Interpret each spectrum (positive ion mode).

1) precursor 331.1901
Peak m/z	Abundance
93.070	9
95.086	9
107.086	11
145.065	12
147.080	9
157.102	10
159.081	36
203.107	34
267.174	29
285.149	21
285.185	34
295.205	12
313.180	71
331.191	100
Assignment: The ion is C20H27O4+. Retention 249 s.
Peak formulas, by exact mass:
  331.191 C20H27O4+ precursor
  313.180 C20H25O3+ (H2O lost)
  285.185 C19H25O2+ (CH2O2 lost)
  285.149 C18H21O3+ (C2H6O lost)
  267.174 C19H23O+ (CH2O2 + H2O lost)
  203.107 C13H15O2+ (C7H12O2 lost)
  159.081 C11H11O+ (C9H16O3 lost)
  157.102 C12H13+ (C8H14O4 lost)
  147.080 C10H11O+ (C10H16O3 lost)
  145.065 C10H9O+ (C10H18O3 lost)
  107.086 C8H11+
  95.086 C7H11+
  93.070 C7H9+

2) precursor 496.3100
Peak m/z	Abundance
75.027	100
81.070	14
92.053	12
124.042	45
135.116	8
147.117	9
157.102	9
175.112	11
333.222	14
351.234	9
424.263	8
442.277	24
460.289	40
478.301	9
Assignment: Ion C27H46NO5S+, likely [M+H]+ of C27H45NO5S; structure open. Likely class: Steroids and steroid derivatives. Retention 250 s.
Candidates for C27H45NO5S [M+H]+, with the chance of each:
  CSCCNC(=O)CCC(C)C1CCC2C3C(=O)C(O)C4CC(O)CCC4(C)C3CC(O)C12C (in silico), p=13%
  CSCCNC(=O)CCC(C)C1CCC2C3C(O)CC4CC(O)CCC4(C)C3C(=O)C(O)C12C (in silico), p=3%
  none of these, p=84%
Peak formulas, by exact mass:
  478.301 C27H44NO4S+ (H2O lost)
  460.289 C27H42NO3S+ (2 H2O lost)
  442.277 C27H40NO2S+ (3 H2O lost)
  351.234 C24H31O2+ (C3H15NO3S lost)
  333.222 C24H29O+ (C3H17NO4S lost)
  175.112 C12H15O+
  157.102 C12H13+
  147.117 C11H15+
  135.116 C10H15+
  124.042 C3H10NO2S+
  92.053 C3H10NS+
  81.070 C6H9+
  75.027 C3H7S+

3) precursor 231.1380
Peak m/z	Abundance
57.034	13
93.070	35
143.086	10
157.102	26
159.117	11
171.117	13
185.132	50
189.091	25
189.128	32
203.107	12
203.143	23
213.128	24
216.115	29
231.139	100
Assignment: The ion is C15H19O2+. Retention 251 s.
Peak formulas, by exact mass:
  231.139 C15H19O2+ precursor
  216.115 C14H16O2+•
  213.128 C15H17O+ (H2O lost)
  203.143 C14H19O+ (CO lost)
  203.107 C13H15O2+ (C2H4 lost)
  189.128 C13H17O+ (C2H2O lost)
  189.091 C12H13O2+ (C3H6 lost)
  185.132 C14H17+ (CH2O2 lost)
  171.117 C13H15+ (C2H4O2 lost)
  159.117 C12H15+ (C3H4O2 lost)
  157.102 C12H13+ (C3H6O2 lost)
  143.086 C11H11+ (C4H8O2 lost)
  93.070 C7H9+ (C8H10O2 lost)
  57.034 C3H5O+ (C12H14O lost)

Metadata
Source: Rattus norvegicus
MS platform: Q Exactive
Preparation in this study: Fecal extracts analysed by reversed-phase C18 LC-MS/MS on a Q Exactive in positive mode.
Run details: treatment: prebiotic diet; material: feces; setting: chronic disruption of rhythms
Title: ONR Primary - Rat - fecal
Repository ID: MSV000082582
